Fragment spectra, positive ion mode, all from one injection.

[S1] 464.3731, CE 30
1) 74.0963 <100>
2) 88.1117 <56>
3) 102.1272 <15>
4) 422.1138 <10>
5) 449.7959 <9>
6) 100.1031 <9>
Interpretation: The ion is C28H50NO4+. Retention time: 19.7 min.
Peaks: 102.1272 C6H16N+ | 88.1117 C5H14N+ | 74.0963 C4H12N+

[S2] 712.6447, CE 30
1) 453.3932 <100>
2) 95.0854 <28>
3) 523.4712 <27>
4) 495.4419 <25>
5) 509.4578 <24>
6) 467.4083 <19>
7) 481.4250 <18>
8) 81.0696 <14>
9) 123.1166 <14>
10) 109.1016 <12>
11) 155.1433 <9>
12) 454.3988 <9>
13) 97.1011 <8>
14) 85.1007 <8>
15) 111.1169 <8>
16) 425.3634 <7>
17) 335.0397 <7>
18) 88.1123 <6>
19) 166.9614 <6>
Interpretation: [M+NH4]+ of TG 40:0, C43H82O6 (rule-based lipid annotation). Retention time: 19.8 min.
Peaks: 523.4712 C33H63O4+ | 481.4250 C30H57O4+ | 467.4083 C29H55O4+ | 453.3932 C28H53O4+ | 155.1433 C10H19O+ | 123.1166 C9H15+ | 111.1169 C8H15+ | 109.1016 C8H13+ | 97.1011 C7H13+ | 95.0854 C7H11+ | 88.1123 C5H14N+ | 85.1007 C6H13+ | 81.0696 C6H9+

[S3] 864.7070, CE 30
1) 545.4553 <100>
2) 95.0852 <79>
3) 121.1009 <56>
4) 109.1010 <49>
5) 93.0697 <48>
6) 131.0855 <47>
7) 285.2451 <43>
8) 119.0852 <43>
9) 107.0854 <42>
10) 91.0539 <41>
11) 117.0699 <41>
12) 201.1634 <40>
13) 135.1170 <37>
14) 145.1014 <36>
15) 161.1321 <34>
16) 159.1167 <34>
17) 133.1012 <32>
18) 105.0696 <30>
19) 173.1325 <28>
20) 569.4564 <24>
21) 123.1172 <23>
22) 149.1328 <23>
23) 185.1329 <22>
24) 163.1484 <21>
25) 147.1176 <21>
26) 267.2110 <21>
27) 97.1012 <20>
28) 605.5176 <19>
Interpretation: The ion is C55H94NO6+. Likely class: Glycerolipids. Retention time: 19.8 min.
Peaks: 569.4564 C37H61O4+ | 545.4553 C35H61O4+ | 285.2451 C20H31N+• | 267.2110 C20H27+ | 201.1634 C15H21+ | 185.1329 C14H17+ | 173.1325 C13H17+ | 163.1484 C12H19+ | 161.1321 C12H17+ | 159.1167 C12H15+ | 149.1328 C11H17+ | 145.1014 C11H13+ | 135.1170 C10H15+ | 133.1012 C10H13+ | 131.0855 C10H11+ | 123.1172 C9H15+ | 121.1009 C9H13+ | 119.0852 C9H11+ | 117.0699 C9H9+ | 109.1010 C8H13+ | 107.0854 C8H11+ | 105.0696 C8H9+ | 97.1012 C7H13+ | 95.0852 C7H11+ | 93.0697 C7H9+ | 91.0539 C7H7+

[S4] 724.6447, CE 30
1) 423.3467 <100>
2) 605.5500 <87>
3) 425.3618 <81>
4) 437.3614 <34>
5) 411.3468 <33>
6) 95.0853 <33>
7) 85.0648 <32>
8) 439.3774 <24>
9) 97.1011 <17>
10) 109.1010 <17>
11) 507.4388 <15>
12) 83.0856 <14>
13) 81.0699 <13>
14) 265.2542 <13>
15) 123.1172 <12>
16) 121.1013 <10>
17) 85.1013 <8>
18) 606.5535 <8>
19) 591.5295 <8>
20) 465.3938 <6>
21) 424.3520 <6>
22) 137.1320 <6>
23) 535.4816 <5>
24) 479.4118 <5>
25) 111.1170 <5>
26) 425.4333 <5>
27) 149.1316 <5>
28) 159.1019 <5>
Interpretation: triacylglycerol; TG 41:1; C44H82O6; [M+NH4]+. Retention time: 19.8 min.
Peaks: 605.5500 C39H73O4+ | 507.4388 C32H59O4+ | 465.3938 C29H53O4+ | 439.3774 C27H51O4+ | 437.3614 C27H49O4+ | 425.4333 C28H57O2+ | 425.3618 C26H49O4+ | 423.3467 C26H47O4+ | 411.3468 C25H47O4+ | 159.1019 C8H15O3+ | 149.1316 C11H17+ | 137.1320 C10H17+ | 123.1172 C9H15+ | 121.1013 C9H13+ | 111.1170 C8H15+ | 109.1010 C8H13+ | 97.1011 C7H13+ | 95.0853 C7H11+ | 85.1013 C6H13+ | 85.0648 C5H9O+ | 83.0856 C6H11+ | 81.0699 C6H9+

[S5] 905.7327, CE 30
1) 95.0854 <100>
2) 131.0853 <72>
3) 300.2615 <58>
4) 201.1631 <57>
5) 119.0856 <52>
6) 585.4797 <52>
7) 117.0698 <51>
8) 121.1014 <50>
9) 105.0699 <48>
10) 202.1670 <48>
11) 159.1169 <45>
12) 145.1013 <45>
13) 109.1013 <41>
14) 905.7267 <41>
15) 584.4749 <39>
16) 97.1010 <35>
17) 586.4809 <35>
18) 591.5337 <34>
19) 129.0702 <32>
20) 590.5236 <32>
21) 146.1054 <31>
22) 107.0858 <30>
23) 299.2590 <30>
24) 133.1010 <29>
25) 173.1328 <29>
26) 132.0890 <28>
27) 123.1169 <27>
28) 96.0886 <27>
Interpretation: The ion is C57H97N2O6+. This ion alone may not settle the call. Retention time: 19.8 min.
Peaks: 905.7267 precursor | 591.5337 C38H71O4+ | 586.4809 C37H64NO4+ | 201.1631 C15H21+ | 173.1328 C13H17+ | 159.1169 C12H15+ | 145.1013 C11H13+ | 133.1010 C10H13+ | 131.0853 C10H11+ | 129.0702 C10H9+ | 123.1169 C9H15+ | 121.1014 C9H13+ | 119.0856 C9H11+ | 117.0698 C9H9+ | 109.1013 C8H13+ | 107.0858 C8H11+ | 105.0699 C8H9+ | 97.1010 C7H13+ | 95.0854 C7H11+

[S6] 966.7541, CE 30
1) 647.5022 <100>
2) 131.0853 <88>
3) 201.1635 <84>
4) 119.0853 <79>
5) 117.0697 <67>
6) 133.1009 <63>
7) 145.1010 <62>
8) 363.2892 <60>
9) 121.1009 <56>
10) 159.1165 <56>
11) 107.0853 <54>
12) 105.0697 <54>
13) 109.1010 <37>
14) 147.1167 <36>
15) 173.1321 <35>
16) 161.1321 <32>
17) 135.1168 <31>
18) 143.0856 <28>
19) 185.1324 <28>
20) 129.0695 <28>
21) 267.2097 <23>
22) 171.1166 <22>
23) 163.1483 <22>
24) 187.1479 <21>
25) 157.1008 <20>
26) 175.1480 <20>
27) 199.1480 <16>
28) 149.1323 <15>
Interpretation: Lipid: TG 60:13 (C63H96O6, [M+NH4]+). Sum composition; the individual chains are not resolved. Retention time: 19.8 min.
Peaks: 647.5022 C43H67O4+ | 363.2892 C23H39O3+ | 267.2097 C20H27+ | 201.1635 C15H21+ | 199.1480 C15H19+ | 187.1479 C14H19+ | 185.1324 C14H17+ | 175.1480 C13H19+ | 173.1321 C13H17+ | 171.1166 C13H15+ | 163.1483 C12H19+ | 161.1321 C12H17+ | 159.1165 C12H15+ | 157.1008 C12H13+ | 149.1323 C11H17+ | 147.1167 C11H15+ | 145.1010 C11H13+ | 143.0856 C11H11+ | 135.1168 C10H15+ | 133.1009 C10H13+ | 131.0853 C10H11+ | 129.0695 C10H9+ | 121.1009 C9H13+ | 119.0853 C9H11+ | 117.0697 C9H9+ | 109.1010 C8H13+ | 107.0853 C8H11+ | 105.0697 C8H9+

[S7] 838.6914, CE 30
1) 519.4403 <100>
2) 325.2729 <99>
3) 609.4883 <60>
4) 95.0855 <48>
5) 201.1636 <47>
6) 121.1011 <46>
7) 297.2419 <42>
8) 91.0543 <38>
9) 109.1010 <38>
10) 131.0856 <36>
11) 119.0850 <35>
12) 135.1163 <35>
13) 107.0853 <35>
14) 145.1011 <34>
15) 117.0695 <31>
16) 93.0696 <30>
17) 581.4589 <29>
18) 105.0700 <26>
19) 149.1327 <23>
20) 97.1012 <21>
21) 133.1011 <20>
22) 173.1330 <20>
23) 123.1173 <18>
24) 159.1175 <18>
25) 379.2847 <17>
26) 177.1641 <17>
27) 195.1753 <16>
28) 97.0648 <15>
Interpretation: Best ion formula, uncertain: C53H92NO6+. Retention time: 19.8 min.
Peaks: 609.4883 C40H65O4+ | 519.4403 C33H59O4+ | 325.2729 C20H37O3+ | 297.2419 C18H33O3+ | 201.1636 C15H21+ | 177.1641 C13H21+ | 173.1330 C13H17+ | 159.1175 C12H15+ | 149.1327 C11H17+ | 145.1011 C11H13+ | 135.1163 C10H15+ | 133.1011 C10H13+ | 131.0856 C10H11+ | 123.1173 C9H15+ | 121.1011 C9H13+ | 119.0850 C9H11+ | 117.0695 C9H9+ | 109.1010 C8H13+ | 107.0853 C8H11+ | 105.0700 C8H9+ | 97.1012 C7H13+ | 97.0648 C6H9O+ | 95.0855 C7H11+ | 93.0696 C7H9+ | 91.0543 C7H7+

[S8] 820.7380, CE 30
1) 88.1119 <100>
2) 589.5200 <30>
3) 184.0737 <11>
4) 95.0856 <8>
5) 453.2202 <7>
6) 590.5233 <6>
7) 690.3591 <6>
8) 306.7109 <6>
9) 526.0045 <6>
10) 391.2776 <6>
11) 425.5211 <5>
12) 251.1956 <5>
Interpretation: The ion is C51H98NO6+. Likely class: Glycerolipids. Retention time: 19.8 min.
Peaks: 95.0856 C7H11+

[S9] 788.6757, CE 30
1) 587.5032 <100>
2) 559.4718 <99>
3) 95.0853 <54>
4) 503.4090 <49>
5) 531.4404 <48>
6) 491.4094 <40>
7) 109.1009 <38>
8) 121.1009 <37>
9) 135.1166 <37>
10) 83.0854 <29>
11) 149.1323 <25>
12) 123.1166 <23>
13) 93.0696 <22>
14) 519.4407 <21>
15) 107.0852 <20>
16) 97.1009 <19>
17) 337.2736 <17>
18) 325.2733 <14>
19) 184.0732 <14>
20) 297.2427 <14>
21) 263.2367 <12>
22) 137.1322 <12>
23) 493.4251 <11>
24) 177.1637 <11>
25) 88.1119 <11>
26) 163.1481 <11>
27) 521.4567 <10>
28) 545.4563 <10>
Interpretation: The ion is C49H90NO6+. Likely class: Glycerolipids. Retention time: 19.8 min.
Peaks: 587.5032 C38H67O4+ | 559.4718 C36H63O4+ | 545.4563 C35H61O4+ | 531.4404 C34H59O4+ | 521.4567 C33H61O4+ | 519.4407 C33H59O4+ | 503.4090 C32H55O4+ | 493.4251 C31H57O4+ | 491.4094 C31H55O4+ | 337.2736 C21H37O3+ | 325.2733 C20H37O3+ | 297.2427 C18H33O3+ | 263.2367 C18H31O+ | 184.0732 C9H12O4+• | 177.1637 C13H21+ | 163.1481 C12H19+ | 149.1323 C11H17+ | 137.1322 C10H17+ | 135.1166 C10H15+ | 123.1166 C9H15+ | 121.1009 C9H13+ | 109.1009 C8H13+ | 107.0852 C8H11+ | 97.1009 C7H13+ | 95.0853 C7H11+ | 93.0696 C7H9+ | 83.0854 C6H11+

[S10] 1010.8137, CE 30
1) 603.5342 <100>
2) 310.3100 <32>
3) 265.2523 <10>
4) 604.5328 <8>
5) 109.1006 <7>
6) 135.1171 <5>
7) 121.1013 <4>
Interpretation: Ion C59H113NO9P+, likely [M+H]+ of C59H112NO9P; structure open. Likely class: Glycerophospholipids. Retention time: 19.8 min.
Peaks: 603.5342 C39H71O4+ | 310.3100 C20H40NO+ | 265.2523 C18H33O+ | 135.1171 C10H15+ | 121.1013 C9H13+ | 109.1006 C8H13+
Ranked candidates for C59H112NO9P [M+H]+: CCCCCCCCC=CCCCCCCCC(=O)OCC(COP(=O)(O)OCCNC(=O)CCCCCCCCCCCCCCCCC)OC(=O)CCCCCCCC=CCCCCCCCC: 0.44 | not listed: 0.56

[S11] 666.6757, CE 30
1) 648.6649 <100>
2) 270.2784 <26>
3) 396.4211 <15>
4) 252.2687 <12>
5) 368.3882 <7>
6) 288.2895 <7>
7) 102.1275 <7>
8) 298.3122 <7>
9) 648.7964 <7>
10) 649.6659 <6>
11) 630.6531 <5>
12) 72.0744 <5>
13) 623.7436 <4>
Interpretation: Ion C43H88NO3+, likely [M+H]+ of C43H87NO3; structure open. Likely class: Sphingolipids. Retention time: 19.8 min.
Peaks: 648.6649 C43H86NO2+ (H2O lost) | 630.6531 C43H84NO+ (2 H2O lost) | 368.3882 C24H50NO+ | 288.2895 C17H38NO2+ | 270.2784 C17H36NO+ | 252.2687 C17H34N+ | 102.1275 C6H16N+

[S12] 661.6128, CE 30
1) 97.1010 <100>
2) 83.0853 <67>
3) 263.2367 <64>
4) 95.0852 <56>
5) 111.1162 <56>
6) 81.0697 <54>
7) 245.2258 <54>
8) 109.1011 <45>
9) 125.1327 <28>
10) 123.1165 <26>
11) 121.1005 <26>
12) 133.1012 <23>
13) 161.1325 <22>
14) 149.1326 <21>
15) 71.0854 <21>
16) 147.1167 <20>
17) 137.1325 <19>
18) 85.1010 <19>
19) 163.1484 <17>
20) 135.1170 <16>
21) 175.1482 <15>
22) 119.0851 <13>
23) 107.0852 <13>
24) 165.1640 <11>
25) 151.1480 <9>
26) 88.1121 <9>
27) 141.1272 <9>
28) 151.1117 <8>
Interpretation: Best ion formula, uncertain: C43H81O4+. Retention time: 19.8 min.
Peaks: 263.2367 C18H31O+ | 245.2258 C18H29+ | 175.1482 C13H19+ | 165.1640 C12H21+ | 163.1484 C12H19+ | 161.1325 C12H17+ | 151.1480 C11H19+ | 151.1117 C10H15O+ | 149.1326 C11H17+ | 147.1167 C11H15+ | 141.1272 C9H17O+ | 137.1325 C10H17+ | 135.1170 C10H15+ | 133.1012 C10H13+ | 125.1327 C9H17+ | 123.1165 C9H15+ | 121.1005 C9H13+ | 119.0851 C9H11+ | 111.1162 C8H15+ | 109.1011 C8H13+ | 107.0852 C8H11+ | 97.1010 C7H13+ | 95.0852 C7H11+ | 85.1010 C6H13+ | 83.0853 C6H11+ | 81.0697 C6H9+ | 71.0854 C5H11+

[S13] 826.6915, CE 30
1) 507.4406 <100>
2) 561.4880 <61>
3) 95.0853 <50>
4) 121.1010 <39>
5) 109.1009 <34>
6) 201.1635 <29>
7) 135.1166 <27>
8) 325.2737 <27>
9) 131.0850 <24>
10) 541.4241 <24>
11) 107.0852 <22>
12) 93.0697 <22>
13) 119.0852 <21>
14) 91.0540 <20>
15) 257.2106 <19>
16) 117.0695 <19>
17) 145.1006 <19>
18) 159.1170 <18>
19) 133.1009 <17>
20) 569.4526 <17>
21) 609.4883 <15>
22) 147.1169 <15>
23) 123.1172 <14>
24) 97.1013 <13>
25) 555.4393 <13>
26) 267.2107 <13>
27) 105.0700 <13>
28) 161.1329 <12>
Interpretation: Ion C52H92NO6+, likely [M+NH4]+ of C52H88O6; structure open. Likely class: Glycerolipids. Retention time: 19.9 min.
Peaks: 609.4883 C40H65O4+ | 561.4880 C36H65O4+ | 555.4393 C36H59O4+ | 541.4241 C35H57O4+ | 507.4406 C32H59O4+ | 325.2737 C20H37O3+ | 267.2107 C20H27+ | 257.2106 C15H29O3+ | 201.1635 C15H21+ | 161.1329 C12H17+ | 159.1170 C12H15+ | 147.1169 C11H15+ | 145.1006 C11H13+ | 135.1166 C10H15+ | 133.1009 C10H13+ | 131.0850 C10H11+ | 123.1172 C9H15+ | 121.1010 C9H13+ | 119.0852 C9H11+ | 117.0695 C9H9+ | 109.1009 C8H13+ | 107.0852 C8H11+ | 105.0700 C8H9+ | 97.1013 C7H13+ | 95.0853 C7H11+ | 93.0697 C7H9+ | 91.0540 C7H7+

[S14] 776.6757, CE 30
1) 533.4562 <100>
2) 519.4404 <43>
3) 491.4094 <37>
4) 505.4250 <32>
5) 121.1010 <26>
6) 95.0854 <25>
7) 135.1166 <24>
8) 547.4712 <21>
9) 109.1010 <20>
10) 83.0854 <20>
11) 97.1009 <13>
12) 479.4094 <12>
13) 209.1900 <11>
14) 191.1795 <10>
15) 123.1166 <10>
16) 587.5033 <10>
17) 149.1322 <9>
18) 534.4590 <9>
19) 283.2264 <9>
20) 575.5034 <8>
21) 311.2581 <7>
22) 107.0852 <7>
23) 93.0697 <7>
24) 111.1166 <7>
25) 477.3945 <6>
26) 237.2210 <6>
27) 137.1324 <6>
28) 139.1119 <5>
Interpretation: Lipid: TG 45:3 (C48H86O6, [M+NH4]+). Retention time: 19.9 min.
Peaks: 587.5033 C38H67O4+ | 575.5034 C37H67O4+ | 547.4712 C35H63O4+ | 533.4562 C34H61O4+ | 519.4404 C33H59O4+ | 505.4250 C32H57O4+ | 491.4094 C31H55O4+ | 479.4094 C30H55O4+ | 311.2581 C19H35O3+ | 283.2264 C17H31O3+ | 237.2210 C16H29O+ | 209.1900 C14H25O+ | 191.1795 C14H23+ | 149.1322 C11H17+ | 139.1119 C9H15O+ | 137.1324 C10H17+ | 135.1166 C10H15+ | 123.1166 C9H15+ | 121.1010 C9H13+ | 111.1166 C8H15+ | 109.1010 C8H13+ | 107.0852 C8H11+ | 97.1009 C7H13+ | 95.0854 C7H11+ | 93.0697 C7H9+ | 83.0854 C6H11+

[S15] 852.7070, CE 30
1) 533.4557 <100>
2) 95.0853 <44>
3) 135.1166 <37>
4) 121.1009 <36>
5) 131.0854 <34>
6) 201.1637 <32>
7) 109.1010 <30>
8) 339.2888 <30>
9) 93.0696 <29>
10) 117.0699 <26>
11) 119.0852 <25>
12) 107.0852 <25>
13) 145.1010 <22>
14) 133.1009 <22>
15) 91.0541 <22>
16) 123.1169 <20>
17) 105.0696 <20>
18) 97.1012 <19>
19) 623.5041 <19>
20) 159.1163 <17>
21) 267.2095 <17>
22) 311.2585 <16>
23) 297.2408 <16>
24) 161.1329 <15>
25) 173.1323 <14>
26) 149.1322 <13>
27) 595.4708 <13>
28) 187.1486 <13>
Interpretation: [M+NH4]+ of TG 51:7, C54H90O6 (rule-based lipid annotation). Retention time: 19.9 min.
Peaks: 595.4708 C39H63O4+ | 533.4557 C34H61O4+ | 339.2888 C21H39O3+ | 297.2408 C18H33O3+ | 267.2095 C20H27+ | 201.1637 C15H21+ | 187.1486 C14H19+ | 173.1323 C13H17+ | 161.1329 C12H17+ | 159.1163 C12H15+ | 149.1322 C11H17+ | 145.1010 C11H13+ | 135.1166 C10H15+ | 133.1009 C10H13+ | 131.0854 C10H11+ | 123.1169 C9H15+ | 121.1009 C9H13+ | 119.0852 C9H11+ | 117.0699 C9H9+ | 109.1010 C8H13+ | 107.0852 C8H11+ | 105.0696 C8H9+ | 97.1012 C7H13+ | 95.0853 C7H11+ | 93.0696 C7H9+ | 91.0541 C7H7+

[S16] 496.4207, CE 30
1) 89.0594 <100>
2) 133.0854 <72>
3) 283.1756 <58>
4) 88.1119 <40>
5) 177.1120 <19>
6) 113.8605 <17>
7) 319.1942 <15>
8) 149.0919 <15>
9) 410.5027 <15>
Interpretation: The ion is C26H58NO7+. Retention time: 19.9 min.
Peaks: 283.1756 C12H27O7+

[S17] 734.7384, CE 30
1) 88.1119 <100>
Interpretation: Precursor ion composition C48H96NO3+; no structure assigned. Retention time: 20.0 min.

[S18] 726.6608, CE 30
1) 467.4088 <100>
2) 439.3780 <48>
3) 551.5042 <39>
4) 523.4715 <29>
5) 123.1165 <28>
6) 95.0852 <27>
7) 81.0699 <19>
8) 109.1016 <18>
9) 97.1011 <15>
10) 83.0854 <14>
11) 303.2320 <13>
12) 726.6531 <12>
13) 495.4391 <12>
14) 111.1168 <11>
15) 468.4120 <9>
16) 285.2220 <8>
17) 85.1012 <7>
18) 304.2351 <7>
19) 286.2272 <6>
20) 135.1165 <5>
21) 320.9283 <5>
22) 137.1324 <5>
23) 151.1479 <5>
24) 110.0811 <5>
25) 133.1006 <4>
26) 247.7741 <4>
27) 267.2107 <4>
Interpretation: Lipid: TG 41:0 (C44H84O6, [M+NH4]+). Retention time: 20.0 min.
Peaks: 726.6531 precursor | 523.4715 C33H63O4+ | 495.4391 C31H59O4+ | 467.4088 C29H55O4+ | 439.3780 C27H51O4+ | 303.2320 C20H31O2+ | 267.2107 C20H27+ | 151.1479 C11H19+ | 137.1324 C10H17+ | 135.1165 C10H15+ | 133.1006 C10H13+ | 123.1165 C9H15+ | 111.1168 C8H15+ | 109.1016 C8H13+ | 97.1011 C7H13+ | 95.0852 C7H11+ | 85.1012 C6H13+ | 83.0854 C6H11+ | 81.0699 C6H9+

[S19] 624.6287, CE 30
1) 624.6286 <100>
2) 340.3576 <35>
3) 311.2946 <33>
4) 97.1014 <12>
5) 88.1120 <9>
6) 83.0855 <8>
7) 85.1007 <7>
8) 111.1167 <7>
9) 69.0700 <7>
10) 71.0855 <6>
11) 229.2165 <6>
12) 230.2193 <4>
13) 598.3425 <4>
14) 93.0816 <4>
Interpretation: The ion is C40H82NO3+. Likely class: Fatty Acyls. Retention time: 20.0 min.
Peaks: 624.6286 precursor | 340.3576 C22H46NO+ | 311.2946 C20H39O2+ | 229.2165 C14H29O2+ | 111.1167 C8H15+ | 97.1014 C7H13+ | 88.1120 C5H14N+ | 85.1007 C6H13+ | 83.0855 C6H11+ | 71.0855 C5H11+ | 69.0700 C5H9+

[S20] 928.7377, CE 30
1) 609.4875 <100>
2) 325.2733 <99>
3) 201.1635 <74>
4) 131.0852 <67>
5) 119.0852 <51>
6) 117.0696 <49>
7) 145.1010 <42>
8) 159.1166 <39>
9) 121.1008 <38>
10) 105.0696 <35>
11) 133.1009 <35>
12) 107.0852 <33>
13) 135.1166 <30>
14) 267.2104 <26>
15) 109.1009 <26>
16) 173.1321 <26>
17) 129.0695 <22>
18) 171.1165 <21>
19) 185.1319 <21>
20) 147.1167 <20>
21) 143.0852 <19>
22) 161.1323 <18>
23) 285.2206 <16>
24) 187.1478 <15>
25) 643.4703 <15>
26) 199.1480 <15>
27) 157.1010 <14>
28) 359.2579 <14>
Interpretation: Level 3: TG 57:11 | C60H94O6 | [M+NH4]+. Retention time: 20.0 min.
Peaks: 643.4703 C43H63O4+ | 609.4875 C40H65O4+ | 359.2579 C23H35O3+ | 325.2733 C20H37O3+ | 285.2206 C20H29O+ | 267.2104 C20H27+ | 201.1635 C15H21+ | 199.1480 C15H19+ | 187.1478 C14H19+ | 185.1319 C14H17+ | 173.1321 C13H17+ | 171.1165 C13H15+ | 161.1323 C12H17+ | 159.1166 C12H15+ | 157.1010 C12H13+ | 147.1167 C11H15+ | 145.1010 C11H13+ | 143.0852 C11H11+ | 135.1166 C10H15+ | 133.1009 C10H13+ | 131.0852 C10H11+ | 129.0695 C10H9+ | 121.1008 C9H13+ | 119.0852 C9H11+ | 117.0696 C9H9+ | 109.1009 C8H13+ | 107.0852 C8H11+ | 105.0696 C8H9+

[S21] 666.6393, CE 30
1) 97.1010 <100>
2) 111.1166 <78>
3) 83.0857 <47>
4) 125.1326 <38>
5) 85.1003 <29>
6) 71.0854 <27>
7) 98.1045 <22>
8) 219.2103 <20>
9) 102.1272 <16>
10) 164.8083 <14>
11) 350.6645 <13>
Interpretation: The ion is C42H84NO4+. Retention time: 20.0 min.
Peaks: 219.2103 C16H27+ | 125.1326 C9H17+ | 111.1166 C8H15+ | 97.1010 C7H13+ | 85.1003 C6H13+ | 83.0857 C6H11+ | 71.0854 C5H11+

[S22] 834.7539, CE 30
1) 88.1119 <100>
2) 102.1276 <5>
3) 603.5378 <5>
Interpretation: The ion is C52H100NO6+. Likely class: Glycerolipids. Retention time: 20.0 min.

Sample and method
Source: Caenorhabditis elegans
MS platform: Thermo Orbitrap ID-X Tribrid
Study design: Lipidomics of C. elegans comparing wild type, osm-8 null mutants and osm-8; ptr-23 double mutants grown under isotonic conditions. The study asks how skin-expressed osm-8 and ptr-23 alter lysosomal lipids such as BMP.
Method: positive mode lipidomics, C18
Genotype: wild type
Time: day 1 adult
Material: whole worms (day 1 adults)
Medium: NGM plates with OP50, 51 mM NaCl
Data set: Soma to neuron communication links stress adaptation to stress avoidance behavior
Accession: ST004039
